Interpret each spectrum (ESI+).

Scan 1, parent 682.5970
large (> 50 %) at m/z 409.3313 [C25H45O4+] / 577.5184 [C37H69O4+] / 383.3160 [C23H43O4+].
medium (15–50 %) at m/z 682.5963 [C41H80NO6+ (precursor)].
small (≤ 15 %) at m/z 265.2523 [C18H33O+] / 411.3469.
Call: Lipid: TG 38:1 (C41H76O6, [M+NH4]+). Only the total of carbons and double bonds is known. Observed at 8.8 min.

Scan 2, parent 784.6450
large (> 50 %) at m/z 784.6431 [C49H86NO6+ (precursor)].
medium (15–50 %) at m/z 561.4883 [C36H65O4+] / 439.3786 [C27H51O4+].
small (≤ 15 %) at m/z 601.5179 [C39H69O4+] / 511.3812 [C33H51O4+] / 487.3775 [C31H51O4+] / 525.3928 [C34H53O4+] / 623.5002 [C41H67O4+] / 767.6222 [C49H83O6+ loss of NH3] / 485.3600 [C31H49O4+].
Call: [M+NH4]+ of TG 46:6, C49H82O6 (rule-based lipid annotation). Observed at 9.0 min.

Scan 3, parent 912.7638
large (> 50 %) at m/z 912.7548 [C57H102NO7+ (precursor)] / 615.4960 [C39H67O5+] / 895.7341 [C57H99O7+ loss of NH3].
medium (15–50 %) at m/z 599.5018 [C39H67O4+] / 613.4810 [C39H65O5+] / 601.5173 [C39H69O4+] / 617.5114 [C39H69O5+].
small (≤ 15 %) at m/z 824.6405 / 877.7254 / 894.7208.
Call: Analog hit: TG 53:5 | [M+NH4]+ | delta +27.9949 | +CO. Ion C57H102NO7+, neutral C57H98O7. Treat the relationship as a lead only. Observed at 9.1 min.

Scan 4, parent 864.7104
large (> 50 %) at m/z 591.4977 [C37H67O5+].
medium (15–50 %) at m/z 577.5189 [C37H69O4+] / 565.4823 [C35H65O5+] / 549.4871 [C35H65O4+] / 847.7380 / 551.5027 [C35H67O4+].
small (≤ 15 %) at m/z 519.4404 [C33H59O4+] / 619.5269 [C39H71O5+] / 593.5125 [C37H69O5+] / 563.4657 [C35H63O5+].
Call: Ion formula probably C55H94NO6+. Observed at 9.5 min.

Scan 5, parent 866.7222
large (> 50 %) at m/z 866.7245 [C55H96NO6+ (precursor)].
medium (15–50 %) at m/z 571.4717 [C37H63O4+] / 849.6984 [C55H93O6+ loss of NH3] / 595.4720 [C39H63O4+] / 569.4567 [C37H61O4+].
small (≤ 15 %) at m/z 593.5134 [C37H69O5+] / 545.4570 [C35H61O4+] / 551.5026 [C35H67O4+] / 577.5186 [C37H69O4+] / 597.4882 [C39H65O4+].
Call: Lipid: TG 52:7 (C55H92O6, [M+NH4]+). Observed at 9.5 min.

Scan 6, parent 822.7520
large (> 50 %) at m/z 822.7518 [C51H100NO6+ (precursor)] / 549.4865 [C35H65O4+].
medium (15–50 %) at m/z 523.4701 [C33H63O4+] / 577.5179 [C37H69O4+].
small (≤ 15 %) at m/z 551.5010 [C35H67O4+] / 521.4534 [C33H61O4+] / 605.5483.
Call: triacylglycerol; TG 48:1; C51H96O6; [M+NH4]+. Sum composition; the individual chains are not resolved. Observed at 10.5 min.

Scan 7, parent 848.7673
large (> 50 %) at m/z 848.7637 [C53H102NO6+ (precursor)] / 575.5006 [C37H67O4+] / 549.4852 [C35H65O4+] / 577.5167 [C37H69O4+].
medium (15–50 %) at m/z 551.5021 [C35H67O4+] / 603.5329 [C39H71O4+].
small (≤ 15 %) at m/z 831.7419 [C53H99O6+ loss of NH3] / 547.4692 [C35H63O4+].
Call: triacylglycerol; TG 50:2; C53H98O6; [M+NH4]+. Only the total of carbons and double bonds is known. Observed at 10.5 min.

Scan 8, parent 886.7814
large (> 50 %) at m/z 886.7831 [C56H104NO6+ (precursor)].
medium (15–50 %) at m/z 589.5156 [C38H69O4+] / 587.5031 [C38H67O4+] / 601.5168 [C39H69O4+] / 599.5021 [C39H67O4+].
small (≤ 15 %) at m/z 869.7460 / 575.5103 / 577.5205 [C37H69O4+] / 591.5409 / 869.7731.
Call: Composition C56H104NO6+; not identified further. Observed at 10.5 min.

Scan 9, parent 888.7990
large (> 50 %) at m/z 888.7960 [C56H106NO6+ (precursor)].
medium (15–50 %) at m/z 589.5150 [C38H69O4+] / 591.5300 / 601.5179 [C39H69O4+].
small (≤ 15 %) at m/z 603.5294 / 575.4990 / 577.5166 [C37H69O4+] / 615.5316 [C40H71O4+] / 871.7655 / 587.4990 [C38H67O4+].
Call: [M+NH4]+ of TG 53:3, C56H102O6 (rule-based lipid annotation). Sum composition; the individual chains are not resolved. Observed at 10.7 min.

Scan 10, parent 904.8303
large (> 50 %) at m/z 605.5469 [C39H73O4+] / 904.8280 [C57H110NO6+ (precursor)] / 603.5318 [C39H71O4+].
medium (15–50 %) at m/z 631.5644 [C41H75O4+] / 607.5623 [C39H75O4+] / 577.5179 [C37H69O4+].
small (≤ 15 %) at m/z 575.5029 [C37H67O4+] / 887.8038 [C57H107O6+ loss of NH3] / 265.2529.
Call: [M+NH4]+ of TG 54:2, C57H106O6 (rule-based lipid annotation). Sum composition; the individual chains are not resolved. Observed at 10.9 min.

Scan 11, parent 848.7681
large (> 50 %) at m/z 848.7660 [C53H102NO6+ (precursor)].
medium (15–50 %) at m/z 575.5002 [C37H67O4+] / 549.4859 [C35H65O4+] / 577.5169 [C37H69O4+].
small (≤ 15 %) at m/z 551.5033 [C35H67O4+] / 603.5341 [C39H71O4+] / 591.5334 [C38H71O4+] / 563.5018 [C36H67O4+] / 547.4663 / 831.7537.
Call: [M+NH4]+ of TG 50:2, C53H98O6 (rule-based lipid annotation). Observed at 11.0 min.

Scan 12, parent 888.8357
large (> 50 %) at m/z 589.5544 [C39H73O3+] / 888.8325 [C57H110NO5+ (precursor)] / 591.5689 [C39H75O3+].
medium (15–50 %) at m/z 601.5161 / 871.8100 [C57H107O5+ loss of NH3].
small (≤ 15 %) at m/z 603.5319 [C39H71O4+] / 615.5613 / 617.5873.
Call: Ion formula probably C57H110NO5+. Observed at 11.0 min.

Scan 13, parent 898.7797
large (> 50 %) at m/z 898.7817 [C57H104NO6+ (precursor)].
medium (15–50 %) at m/z 601.5175 [C39H69O4+] / 599.5019 [C39H67O4+] / 881.7549 [C57H101O6+ loss of NH3].
small (≤ 15 %) at m/z 603.5309 [C39H71O4+] / 625.5142 / 577.5267 / 575.5103 / 627.5422 / 863.7415.
Call: Level 3: TG 54:5 | C57H100O6 | [M+NH4]+. Observed at 11.0 min.

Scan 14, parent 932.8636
large (> 50 %) at m/z 932.8587 [C59H114NO6+ (precursor)] / 633.5778 [C41H77O4+] / 603.5317 [C39H71O4+].
medium (15–50 %) at m/z 631.5633 [C41H75O4+] / 635.5948 [C41H79O4+] / 605.5475 [C39H73O4+] / 659.5948 [C43H79O4+] / 575.5015 [C37H67O4+].
small (≤ 15 %) at m/z 661.6110 [C43H81O4+] / 577.5171 [C37H69O4+].
Call: triacylglycerol; TG 56:2; C59H110O6; [M+NH4]+. Only the total of carbons and double bonds is known. Observed at 11.1 min.

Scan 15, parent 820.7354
large (> 50 %) at m/z 820.7355 [C51H98NO6+ (precursor)].
medium (15–50 %) at m/z 547.4709 [C35H63O4+] / 575.5006 [C37H67O4+] / 521.4561 [C33H61O4+] / 523.4719 [C33H63O4+] / 549.4859 [C35H65O4+].
small (≤ 15 %) at m/z 603.5295 / 577.5209 [C37H69O4+] / 519.4434 / 313.2757.
Call: [M+NH4]+ of TG 48:2, C51H94O6 (rule-based lipid annotation). Sum composition; the individual chains are not resolved. Observed at 11.1 min.

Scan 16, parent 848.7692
large (> 50 %) at m/z 848.7659 [C53H102NO6+ (precursor)] / 575.5021 [C37H67O4+].
medium (15–50 %) at m/z 549.4857 [C35H65O4+] / 577.5151 [C37H69O4+] / 551.5001 [C35H67O4+].
small (≤ 15 %) at m/z 603.5327 [C39H71O4+] / 831.7408 [C53H99O6+ loss of NH3] / 547.4726.
Call: Level 3: TG 50:2 | C53H98O6 | [M+NH4]+. Only the total of carbons and double bonds is known. Observed at 11.1 min.

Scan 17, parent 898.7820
large (> 50 %) at m/z 898.7793 [C57H104NO6+ (precursor)].
medium (15–50 %) at m/z 601.5156 [C39H69O4+] / 599.5010 [C39H67O4+] / 881.7534 [C57H101O6+ loss of NH3].
small (≤ 15 %) at m/z 603.5355 [C39H71O4+] / 577.5220 / 863.7419 / 625.5084 / 575.5046.
Call: Lipid: TG 54:5 (C57H100O6, [M+NH4]+). Observed at 11.2 min.

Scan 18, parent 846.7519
large (> 50 %) at m/z 846.7482 [C53H100NO6+ (precursor)].
medium (15–50 %) at m/z 549.4849 [C35H65O4+] / 575.5024 [C37H67O4+] / 573.4842 [C37H65O4+] / 547.4704 [C35H63O4+] / 601.5176 [C39H69O4+].
small (≤ 15 %) at m/z 829.7213 / 603.5345 [C39H71O4+] / 551.4999 [C35H67O4+] / 811.7208 [C53H95O5+ loss of H2O + NH3].
Call: Lipid: TG 50:3 (C53H96O6, [M+NH4]+). Sum composition; the individual chains are not resolved. Observed at 11.2 min.

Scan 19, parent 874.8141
large (> 50 %) at m/z 575.5021 [C37H67O4+] / 601.5176 / 577.5187 [C37H69O4+].
medium (15–50 %) at m/z 603.5339 [C39H71O4+].
small (≤ 15 %) at m/z 857.7565.
Call: Best formula C56H104O5 as [M+NH4]+; not identified further. Observed at 11.2 min.

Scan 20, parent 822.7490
large (> 50 %) at m/z 822.7510 [C51H100NO6+ (precursor)] / 549.4865 [C35H65O4+].
medium (15–50 %) at m/z 523.4711 [C33H63O4+] / 577.5173 [C37H69O4+].
small (≤ 15 %) at m/z 551.5010 [C35H67O4+] / 521.4547 [C33H61O4+] / 605.5451 / 548.4748.
Call: Level 3: TG 48:1 | C51H96O6 | [M+NH4]+. Observed at 11.4 min.

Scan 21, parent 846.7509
large (> 50 %) at m/z 846.7498 [C53H100NO6+ (precursor)].
medium (15–50 %) at m/z 549.4846 [C35H65O4+] / 547.4691 [C35H63O4+] / 575.5017 [C37H67O4+] / 573.4848 [C37H65O4+] / 601.5155 [C39H69O4+].
small (≤ 15 %) at m/z 829.7199 / 603.5316 [C39H71O4+] / 551.4996 [C35H67O4+].
Call: Level 3: TG 50:3 | C53H96O6 | [M+NH4]+. Only the total of carbons and double bonds is known. Observed at 11.4 min.

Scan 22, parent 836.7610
large (> 50 %) at m/z 836.7690 [C52H102NO6+ (precursor)].
medium (15–50 %) at m/z 563.5029 [C36H67O4+] / 537.4865 [C34H65O4+] / 577.5182 [C37H69O4+].
small (≤ 15 %) at m/z 549.4897 [C35H65O4+] / 591.5334 [C38H71O4+] / 565.5197 [C36H69O4+] / 551.5008 [C35H67O4+] / 523.4689 / 576.5012.
Call: Likely formula C52H98O6 ([M+NH4]+, ion C52H102NO6+). Observed at 11.6 min.

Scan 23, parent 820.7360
large (> 50 %) at m/z 820.7339 [C51H98NO6+ (precursor)].
medium (15–50 %) at m/z 547.4698 [C35H63O4+] / 521.4537 [C33H61O4+] / 575.5018 [C37H67O4+] / 523.4702 [C33H63O4+] / 549.4868 [C35H65O4+].
small (≤ 15 %) at m/z 603.5321 [C39H71O4+] / 577.5162 [C37H69O4+] / 803.7191 / 522.4531.
Call: Level 3: TG 48:2 | C51H94O6 | [M+NH4]+. Only the total of carbons and double bonds is known. Observed at 11.6 min.

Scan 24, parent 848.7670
large (> 50 %) at m/z 848.7650 [C53H102NO6+ (precursor)] / 575.5017 [C37H67O4+] / 549.4858 [C35H65O4+].
medium (15–50 %) at m/z 577.5167 [C37H69O4+] / 551.5015 [C35H67O4+] / 603.5321 [C39H71O4+].
small (≤ 15 %) at m/z 831.7379 [C53H99O6+ loss of NH3] / 547.4692 [C35H63O4+] / 550.4899.
Call: [M+NH4]+ of TG 50:2, C53H98O6 (rule-based lipid annotation). Sum composition; the individual chains are not resolved. Observed at 11.6 min.

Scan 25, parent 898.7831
large (> 50 %) at m/z 898.7800 [C57H104NO6+ (precursor)].
medium (15–50 %) at m/z 601.5168 [C39H69O4+] / 599.5004 [C39H67O4+] / 881.7538 [C57H101O6+ loss of NH3].
small (≤ 15 %) at m/z 603.5333 [C39H71O4+] / 625.5873 [C43H77O2+] / 577.5178 [C37H69O4+] / 625.5137 / 863.7429.
Call: [M+NH4]+ of TG 54:5, C57H100O6 (rule-based lipid annotation). Observed at 11.6 min.

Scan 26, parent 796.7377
large (> 50 %) at m/z 796.7344 [C49H98NO6+ (precursor)] / 523.4697 [C33H63O4+].
medium (15–50 %) at m/z 551.4995 [C35H67O4+].
small (≤ 15 %) at m/z 522.4621 / 495.4415 / 579.5230 / 550.4833.
Call: triacylglycerol; TG 46:0; C49H94O6; [M+NH4]+. Observed at 11.6 min.

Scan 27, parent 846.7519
large (> 50 %) at m/z 846.7523 [C53H100NO6+ (precursor)].
medium (15–50 %) at m/z 549.4871 [C35H65O4+] / 575.5021 [C37H67O4+] / 547.4708 [C35H63O4+] / 573.4880 [C37H65O4+] / 601.5167 [C39H69O4+].
small (≤ 15 %) at m/z 829.7254 [C53H97O6+ loss of NH3] / 603.5319 [C39H71O4+] / 551.4985 / 263.2357.
Call: triacylglycerol; TG 50:3; C53H96O6; [M+NH4]+. Only the total of carbons and double bonds is known. Observed at 11.7 min.

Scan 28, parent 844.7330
large (> 50 %) at m/z 844.7363 [C53H98NO6+ (precursor)].
medium (15–50 %) at m/z 547.4708 [C35H63O4+] / 599.5025 [C39H67O4+] / 573.4855 [C37H65O4+].
small (≤ 15 %) at m/z 827.7148 [C53H95O6+ loss of NH3] / 545.4562 [C35H61O4+] / 549.4880 [C35H65O4+] / 571.4670 / 601.5159 [C39H69O4+] / 575.5007 [C37H67O4+].
Call: [M+NH4]+ of TG 50:4, C53H94O6 (rule-based lipid annotation). Observed at 11.9 min.

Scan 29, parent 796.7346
large (> 50 %) at m/z 796.7372 [C49H98NO6+ (precursor)] / 523.4711 [C33H63O4+].
medium (15–50 %) at m/z 551.5019 [C35H67O4+].
small (≤ 15 %) at m/z 495.4394 [C31H59O4+] / 522.4621 / 579.5364 / 496.4403.
Call: Lipid: TG 46:0 (C49H94O6, [M+NH4]+). Only the total of carbons and double bonds is known. Observed at 11.9 min.

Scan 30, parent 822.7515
large (> 50 %) at m/z 822.7510 [C51H100NO6+ (precursor)] / 549.4863 [C35H65O4+].
medium (15–50 %) at m/z 523.4707 [C33H63O4+] / 577.5180 [C37H69O4+].
small (≤ 15 %) at m/z 551.5015 [C35H67O4+] / 521.4578 [C33H61O4+] / 522.4600.
Call: Lipid: TG 48:1 (C51H96O6, [M+NH4]+). Only the total of carbons and double bonds is known. Observed at 11.9 min.

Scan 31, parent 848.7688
large (> 50 %) at m/z 848.7646 [C53H102NO6+ (precursor)] / 575.5015 [C37H67O4+] / 549.4860 [C35H65O4+].
medium (15–50 %) at m/z 577.5167 [C37H69O4+] / 551.5011 [C35H67O4+] / 603.5319 [C39H71O4+].
small (≤ 15 %) at m/z 831.7371 / 547.4688 [C35H63O4+] / 550.4907.
Call: Lipid: TG 50:2 (C53H98O6, [M+NH4]+). Only the total of carbons and double bonds is known. Observed at 11.9 min.

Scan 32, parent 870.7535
large (> 50 %) at m/z 870.7467 [C55H100NO6+ (precursor)].
medium (15–50 %) at m/z 573.4873 [C37H65O4+] / 599.5011 [C39H67O4+].
small (≤ 15 %) at m/z 575.5015 [C37H67O4+] / 853.7195 / 597.4858 [C39H65O4+] / 571.4703 [C37H63O4+] / 614.6218 [C42H80NO+] / 835.7054 / 549.4865 [C35H65O4+].
Call: The ion is best explained as C55H100NO6+. Observed at 12.0 min.

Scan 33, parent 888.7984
large (> 50 %) at m/z 888.7935 [C56H106NO6+ (precursor)].
medium (15–50 %) at m/z 589.5150 [C38H69O4+] / 591.5285 / 601.5170 [C39H69O4+].
small (≤ 15 %) at m/z 603.5308 [C39H71O4+] / 871.7610 / 575.5002 [C37H67O4+] / 615.5265 / 590.5270 / 577.5084.
Call: Lipid: TG 53:3 (C56H102O6, [M+NH4]+). Only the total of carbons and double bonds is known. Observed at 12.0 min.

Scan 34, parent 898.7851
large (> 50 %) at m/z 898.7786 [C57H104NO6+ (precursor)].
medium (15–50 %) at m/z 601.5154 [C39H69O4+] / 599.4995 [C39H67O4+] / 881.7537 [C57H101O6+ loss of NH3].
small (≤ 15 %) at m/z 603.5300 / 577.5141 / 625.5137 / 863.7383 / 575.4972.
Call: Lipid: TG 54:5 (C57H100O6, [M+NH4]+). Only the total of carbons and double bonds is known. Observed at 12.0 min.

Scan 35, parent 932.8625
large (> 50 %) at m/z 932.8537 [C59H114NO6+ (precursor)].
medium (15–50 %) at m/z 633.5774 [C41H77O4+] / 603.5291.
small (≤ 15 %) at m/z 631.5630 [C41H75O4+] / 605.5445 / 632.5640 [C40H74NO4+] / 659.5934 [C43H79O4+] / 604.5321 / 635.5956 [C41H79O4+] / 577.5115.
Call: [M+NH4]+ of TG 56:2, C59H110O6 (rule-based lipid annotation). Only the total of carbons and double bonds is known. Observed at 12.0 min.

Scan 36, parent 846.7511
large (> 50 %) at m/z 846.7496 [C53H100NO6+ (precursor)].
medium (15–50 %) at m/z 549.4854 [C35H65O4+] / 575.5012 [C37H67O4+] / 547.4689 [C35H63O4+] / 573.4854 [C37H65O4+] / 601.5163 [C39H69O4+].
small (≤ 15 %) at m/z 829.7188 / 603.5333 [C39H71O4+] / 551.4969.
Call: Lipid: TG 50:3 (C53H96O6, [M+NH4]+). Observed at 12.0 min.

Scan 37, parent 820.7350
large (> 50 %) at m/z 820.7352 [C51H98NO6+ (precursor)].
medium (15–50 %) at m/z 547.4709 [C35H63O4+] / 575.5011 [C37H67O4+] / 521.4553 [C33H61O4+] / 523.4694 [C33H63O4+] / 549.4874 [C35H65O4+].
small (≤ 15 %) at m/z 603.5325 [C39H71O4+] / 577.5172 [C37H69O4+] / 803.7056.
Call: Level 3: TG 48:2 | C51H94O6 | [M+NH4]+. Observed at 12.1 min.

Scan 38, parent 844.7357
large (> 50 %) at m/z 844.7366 [C53H98NO6+ (precursor)].
medium (15–50 %) at m/z 547.4721 [C35H63O4+] / 573.4855 [C37H65O4+] / 599.5029 [C39H67O4+].
small (≤ 15 %) at m/z 827.7072 [C53H95O6+ loss of NH3] / 545.4560 [C35H61O4+] / 549.4914 [C35H65O4+] / 571.4714 [C37H63O4+] / 601.5164 [C39H69O4+] / 809.7174.
Call: Lipid: TG 50:4 (C53H94O6, [M+NH4]+). Observed at 12.1 min.

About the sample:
Sample origin: Homo sapiens
Run details: material: white adipose tissue; method: positive ion mode; treatment: vehicle control (untreated)
Title: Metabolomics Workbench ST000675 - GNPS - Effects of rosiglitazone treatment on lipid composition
